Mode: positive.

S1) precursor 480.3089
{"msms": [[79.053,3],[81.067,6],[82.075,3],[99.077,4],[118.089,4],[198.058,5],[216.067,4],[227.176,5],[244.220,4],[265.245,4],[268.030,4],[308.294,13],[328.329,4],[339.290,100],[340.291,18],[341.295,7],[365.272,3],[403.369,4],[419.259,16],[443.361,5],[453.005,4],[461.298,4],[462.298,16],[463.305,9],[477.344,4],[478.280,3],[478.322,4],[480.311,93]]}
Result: Level 3: LPE 18:1 | C23H46NO7P | [M+H]+. The chain is known only by its carbons and double bonds. Retention time: 6.1 min.

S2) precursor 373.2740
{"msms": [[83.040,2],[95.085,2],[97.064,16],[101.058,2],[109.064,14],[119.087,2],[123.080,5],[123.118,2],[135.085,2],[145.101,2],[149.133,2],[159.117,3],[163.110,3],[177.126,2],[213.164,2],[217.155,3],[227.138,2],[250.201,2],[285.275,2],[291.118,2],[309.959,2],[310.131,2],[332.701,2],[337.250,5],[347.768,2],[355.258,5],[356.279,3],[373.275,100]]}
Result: Ion formula C24H37O3+; adduct and structure open. Likely class: Steroids and steroid derivatives. (p = 0.98). Retention time: 6.1 min.
Chance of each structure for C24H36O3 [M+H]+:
- 5% CCCCCOC1CC2C(CCC3=CC(=O)CCC32C)C2CCC(=O)C12C
- 4% CCCCCOCC12CCC3C(CCC4=CC(=O)CCC43C)C1CCC2=O
- 4% CC(=O)OCC(C)C1CCC2C3CCC4=CC(=O)CCC4(C)C3CCC12C
- 87% none of these

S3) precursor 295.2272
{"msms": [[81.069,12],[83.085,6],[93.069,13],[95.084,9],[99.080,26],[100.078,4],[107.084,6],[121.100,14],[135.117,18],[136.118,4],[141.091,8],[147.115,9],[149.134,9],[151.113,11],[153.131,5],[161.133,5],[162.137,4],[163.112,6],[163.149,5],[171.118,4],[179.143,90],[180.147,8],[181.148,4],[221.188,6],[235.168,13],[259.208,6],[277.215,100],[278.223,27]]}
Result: Losses: H2O (water) to 277.215. Level 3: C18H30O3 | [M+H]+ | FA 18:3;O or isomer. Retention time: 6.1 min.

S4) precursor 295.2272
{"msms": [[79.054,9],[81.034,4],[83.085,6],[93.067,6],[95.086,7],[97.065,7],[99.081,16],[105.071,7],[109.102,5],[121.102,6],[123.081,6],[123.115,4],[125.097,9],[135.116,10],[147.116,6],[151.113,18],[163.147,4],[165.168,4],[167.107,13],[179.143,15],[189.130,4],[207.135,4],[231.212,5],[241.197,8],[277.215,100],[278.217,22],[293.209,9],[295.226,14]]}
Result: Fragments: 277.215 C18H29O2+, 179.143 C12H19O+, 167.107 C10H15O2+, 99.081 C6H11O+. Ion formula C18H31O3+; adduct and structure open. (p = 1.00). Retention time: 6.2 min.

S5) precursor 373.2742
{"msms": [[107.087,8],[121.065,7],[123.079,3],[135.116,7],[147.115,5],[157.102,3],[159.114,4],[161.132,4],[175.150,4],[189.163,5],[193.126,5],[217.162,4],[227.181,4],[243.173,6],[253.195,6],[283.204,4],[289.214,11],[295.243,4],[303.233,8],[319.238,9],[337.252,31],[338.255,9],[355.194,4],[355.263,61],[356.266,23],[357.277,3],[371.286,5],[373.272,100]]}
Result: Assigned ions: 355.263 C24H35O2+, 337.252 C24H33O+, 289.214 C19H29O2+, 243.173 C17H23O+, 135.116 C10H15+, 121.065 C8H9O+. Ion formula C24H37O3+; adduct and structure open. (p = 0.99). Retention time: 6.2 min.

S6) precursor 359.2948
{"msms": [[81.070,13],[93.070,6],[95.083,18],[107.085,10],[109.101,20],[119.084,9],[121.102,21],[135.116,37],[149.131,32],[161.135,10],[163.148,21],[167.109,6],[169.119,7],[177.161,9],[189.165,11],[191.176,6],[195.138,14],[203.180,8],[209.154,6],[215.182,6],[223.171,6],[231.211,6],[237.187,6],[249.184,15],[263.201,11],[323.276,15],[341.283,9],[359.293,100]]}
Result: Fragments: 149.131 C11H17+, 135.116 C10H15+, 121.102 C9H13+. Ion formula C24H39O2+; adduct and structure open. Likely class: Steroids and steroid derivatives. (p = 1.00). Retention time: 6.4 min.

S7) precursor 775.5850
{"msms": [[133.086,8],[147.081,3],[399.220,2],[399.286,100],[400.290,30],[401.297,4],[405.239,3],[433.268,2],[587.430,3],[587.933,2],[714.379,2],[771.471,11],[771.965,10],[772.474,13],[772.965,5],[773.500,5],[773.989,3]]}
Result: Ion formula C48H80NaO6+; adduct and structure open. (p = 1.00). Retention time: 6.4 min.

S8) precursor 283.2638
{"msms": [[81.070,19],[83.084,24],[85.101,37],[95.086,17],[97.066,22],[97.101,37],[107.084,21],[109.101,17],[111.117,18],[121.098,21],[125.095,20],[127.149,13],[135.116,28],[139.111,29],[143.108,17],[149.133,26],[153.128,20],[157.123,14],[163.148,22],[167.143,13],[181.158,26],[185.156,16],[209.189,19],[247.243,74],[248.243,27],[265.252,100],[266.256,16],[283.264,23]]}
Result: Assigned ions: 265.252 C18H33O+, 139.111 C9H15O+, 97.101 C7H13+, 85.101 C6H13+. Ion formula C18H35O2+; adduct and structure open. (p = 1.00). Retention time: 6.5 min.

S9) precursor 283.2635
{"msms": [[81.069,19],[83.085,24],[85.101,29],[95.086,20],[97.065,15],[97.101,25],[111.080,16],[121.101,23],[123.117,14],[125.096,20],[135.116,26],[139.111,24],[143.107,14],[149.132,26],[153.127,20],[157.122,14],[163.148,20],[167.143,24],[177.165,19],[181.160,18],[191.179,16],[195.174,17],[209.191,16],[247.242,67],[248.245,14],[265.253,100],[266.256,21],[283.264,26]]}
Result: Fragment formulas: 265.253 C18H33O+, 247.242 C18H31+, 149.132 C11H17+, 135.116 C10H15+, 97.101 C7H13+, 85.101 C6H13+. Ion formula C18H35O2+; adduct and structure open. (p = 1.00). Retention time: 6.6 min.

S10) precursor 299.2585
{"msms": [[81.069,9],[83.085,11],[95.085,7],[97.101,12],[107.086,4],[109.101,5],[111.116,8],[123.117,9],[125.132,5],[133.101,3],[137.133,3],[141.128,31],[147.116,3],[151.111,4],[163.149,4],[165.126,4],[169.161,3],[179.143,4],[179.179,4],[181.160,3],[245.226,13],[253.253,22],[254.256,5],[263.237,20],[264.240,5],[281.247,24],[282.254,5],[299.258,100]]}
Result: Ion formula C18H35O3+; adduct and structure open. Likely class: Fatty Acyls. (p = 1.00). Retention time: 6.7 min.

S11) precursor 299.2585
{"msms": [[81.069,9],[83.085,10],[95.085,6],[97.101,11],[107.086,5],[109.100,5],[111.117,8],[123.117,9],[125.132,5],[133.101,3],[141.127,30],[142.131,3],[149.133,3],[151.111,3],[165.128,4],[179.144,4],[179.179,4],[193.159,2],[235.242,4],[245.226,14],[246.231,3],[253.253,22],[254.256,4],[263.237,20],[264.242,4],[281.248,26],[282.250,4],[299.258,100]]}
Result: Main product ions: 281.248 C18H33O2+, 263.237 C18H31O+, 245.226 C18H29+, 141.127 C9H17O+. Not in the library, but it fragments like FA 18:2 offset by +18.0106 = +H2O. Ion formula C18H35O3+. Treat the relationship as a lead only. Retention time: 6.7 min.

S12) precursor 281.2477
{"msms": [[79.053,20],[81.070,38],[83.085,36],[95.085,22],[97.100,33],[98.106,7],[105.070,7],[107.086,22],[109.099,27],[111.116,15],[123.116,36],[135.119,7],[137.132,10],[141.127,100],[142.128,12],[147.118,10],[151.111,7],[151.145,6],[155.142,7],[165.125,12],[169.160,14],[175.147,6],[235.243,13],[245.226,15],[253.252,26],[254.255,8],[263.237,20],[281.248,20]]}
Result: Ion formula C18H33O2+; adduct and structure open. (p = 1.00) Possibly an in-source product of S10. Retention time: 6.7 min.

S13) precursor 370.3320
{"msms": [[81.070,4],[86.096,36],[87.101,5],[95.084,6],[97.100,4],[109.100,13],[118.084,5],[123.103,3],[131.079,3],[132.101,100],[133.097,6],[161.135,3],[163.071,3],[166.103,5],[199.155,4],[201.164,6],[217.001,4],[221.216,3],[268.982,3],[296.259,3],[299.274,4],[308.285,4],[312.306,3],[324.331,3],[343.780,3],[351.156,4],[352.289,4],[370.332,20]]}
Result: Ion formula C22H44NO3+; adduct and structure open. (p = 1.00). Retention time: 7.6 min.

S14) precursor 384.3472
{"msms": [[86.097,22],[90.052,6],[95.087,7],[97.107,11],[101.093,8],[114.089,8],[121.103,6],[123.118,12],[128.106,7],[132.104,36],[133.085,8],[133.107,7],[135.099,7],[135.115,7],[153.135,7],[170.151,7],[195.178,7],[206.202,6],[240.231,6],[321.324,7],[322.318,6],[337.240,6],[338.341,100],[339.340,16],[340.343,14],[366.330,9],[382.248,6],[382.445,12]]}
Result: Ion C23H46NO3+, likely [M+H]+ of C23H45NO3; structure open. Likely class: Carboxylic acids and derivatives. (p = 0.94). Retention time: 7.8 min.

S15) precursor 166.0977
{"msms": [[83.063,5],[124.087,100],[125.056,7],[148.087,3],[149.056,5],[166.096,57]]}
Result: Ion C8H12N3O+, likely [M+H]+ of C8H11N3O; structure open. (p = 0.91). Retention time: 8.2 min.
Chance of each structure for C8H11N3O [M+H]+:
- 9% CC(=O)Nc1ccc(C)c(N)n1 (in silico)
- 4% CC(=O)Nc1nc(N)ccc1C (in silico)
- 4% CC(=O)Nc1cc(C)cc(N)n1 (in silico)
- 83% none of these

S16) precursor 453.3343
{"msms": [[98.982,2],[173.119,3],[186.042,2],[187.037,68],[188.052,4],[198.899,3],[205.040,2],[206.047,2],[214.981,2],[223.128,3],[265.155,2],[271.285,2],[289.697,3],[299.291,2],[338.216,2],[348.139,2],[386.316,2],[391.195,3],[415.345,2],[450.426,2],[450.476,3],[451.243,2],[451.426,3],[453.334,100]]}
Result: Ion formula C28H46NaO3+; adduct and structure open. This ion alone may not settle the call. (p = 0.91). Retention time: 8.2 min.

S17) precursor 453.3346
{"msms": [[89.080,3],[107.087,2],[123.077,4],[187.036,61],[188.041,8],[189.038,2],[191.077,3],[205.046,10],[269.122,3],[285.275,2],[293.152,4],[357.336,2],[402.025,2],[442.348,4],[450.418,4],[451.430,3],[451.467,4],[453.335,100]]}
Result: Ion formula C28H46NaO3+; adduct and structure open. This ion alone may not settle the call. (p = 0.91). Retention time: 8.2 min.

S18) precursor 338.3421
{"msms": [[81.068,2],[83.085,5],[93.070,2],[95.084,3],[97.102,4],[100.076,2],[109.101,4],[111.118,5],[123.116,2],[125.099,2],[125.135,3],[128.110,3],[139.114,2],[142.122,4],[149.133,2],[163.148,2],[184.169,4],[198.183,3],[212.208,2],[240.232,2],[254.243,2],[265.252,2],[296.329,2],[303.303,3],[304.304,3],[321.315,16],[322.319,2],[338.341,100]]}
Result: Main product ions: 321.315 C22H41O+, 83.085 C6H11+. Ion C22H44NO+, likely [M+H]+ of C22H43NO; structure open. Likely class: Fatty Acyls. (p = 0.93). Retention time: 8.4 min.

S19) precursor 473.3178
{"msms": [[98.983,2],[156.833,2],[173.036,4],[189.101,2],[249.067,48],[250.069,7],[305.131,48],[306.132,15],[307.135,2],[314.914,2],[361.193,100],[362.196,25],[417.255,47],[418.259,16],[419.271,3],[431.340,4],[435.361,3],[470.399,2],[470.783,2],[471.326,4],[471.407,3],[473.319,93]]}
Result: Ion C29H46O3P+, likely [M+H]+ of C29H45O3P; structure open. Likely class: Benzene and substituted derivatives. (p = 0.93). Retention time: 8.4 min.
Chance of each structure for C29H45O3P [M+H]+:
- 25% CC(C)(C)c1ccc(OP(C)(=O)Oc2ccc(C(C)(C)C)cc2C(C)(C)C)c(C(C)(C)C)c1
- 14% bis(2,4-ditert-butylphenyl) methyl phosphite, COP(Oc1ccc(C(C)(C)C)cc1C(C)(C)C)Oc1ccc(C(C)(C)C)cc1C(C)(C)C
- 11% Cc1cc(C(C)(C)C)c(OP(O)Oc2ccc(C(C)(C)C)cc2C(C)(C)C)c(C(C)(C)C)c1
- 50% none of these

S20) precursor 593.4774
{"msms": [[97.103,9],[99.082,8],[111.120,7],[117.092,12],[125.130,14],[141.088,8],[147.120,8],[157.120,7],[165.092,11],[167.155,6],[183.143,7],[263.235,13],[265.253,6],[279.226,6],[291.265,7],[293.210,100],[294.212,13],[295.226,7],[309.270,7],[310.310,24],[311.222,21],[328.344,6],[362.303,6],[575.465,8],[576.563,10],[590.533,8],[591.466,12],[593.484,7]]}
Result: Ion formula C36H65O6+; adduct and structure open. (p = 0.98). Retention time: 8.7 min.

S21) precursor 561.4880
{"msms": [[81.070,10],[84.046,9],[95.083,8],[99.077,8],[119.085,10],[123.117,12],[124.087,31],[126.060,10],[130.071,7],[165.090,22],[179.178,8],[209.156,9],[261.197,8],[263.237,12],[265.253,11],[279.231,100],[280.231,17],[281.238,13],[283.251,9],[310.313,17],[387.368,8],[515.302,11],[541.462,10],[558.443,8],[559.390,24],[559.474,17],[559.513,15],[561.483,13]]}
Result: Ion formula C36H65O4+; adduct and structure open. (p = 0.94). Retention time: 8.9 min.

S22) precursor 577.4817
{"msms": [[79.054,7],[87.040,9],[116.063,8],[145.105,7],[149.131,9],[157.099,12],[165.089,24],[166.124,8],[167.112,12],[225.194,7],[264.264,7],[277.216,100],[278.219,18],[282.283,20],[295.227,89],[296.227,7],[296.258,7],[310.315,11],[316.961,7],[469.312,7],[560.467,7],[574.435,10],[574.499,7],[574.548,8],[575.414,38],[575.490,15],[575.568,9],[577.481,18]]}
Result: Ion formula C36H65O5+; adduct and structure open. (p = 0.96). Retention time: 9.1 min.

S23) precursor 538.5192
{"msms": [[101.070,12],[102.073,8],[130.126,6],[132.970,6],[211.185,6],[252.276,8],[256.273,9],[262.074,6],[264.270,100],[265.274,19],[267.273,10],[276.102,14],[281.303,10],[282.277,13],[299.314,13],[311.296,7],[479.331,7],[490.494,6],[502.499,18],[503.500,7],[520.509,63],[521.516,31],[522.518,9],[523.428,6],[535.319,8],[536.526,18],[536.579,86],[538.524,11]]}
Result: Fragment formulas: 520.509 C34H66NO2+, 502.499 C34H64NO+, 282.277 C18H36NO+. Level 3: Cer 18:1;O2/16:0 | C34H67NO3 | [M+H]+. Retention time: 10.0 min.

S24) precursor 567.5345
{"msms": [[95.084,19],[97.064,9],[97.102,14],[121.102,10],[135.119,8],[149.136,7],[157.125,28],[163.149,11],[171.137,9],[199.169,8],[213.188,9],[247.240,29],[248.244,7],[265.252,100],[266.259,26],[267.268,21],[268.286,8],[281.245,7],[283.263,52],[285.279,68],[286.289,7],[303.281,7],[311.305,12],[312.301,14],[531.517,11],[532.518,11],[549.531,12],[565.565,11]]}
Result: Ion formula C36H71O4+; adduct and structure open. (p = 1.00). Retention time: 10.1 min.

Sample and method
Species: Homo sapiens
Instrument: maXis
Study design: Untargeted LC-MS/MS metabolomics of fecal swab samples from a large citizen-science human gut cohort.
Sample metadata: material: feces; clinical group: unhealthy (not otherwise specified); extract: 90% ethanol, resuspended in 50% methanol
Study: AmericanGut3K dataset
MassIVE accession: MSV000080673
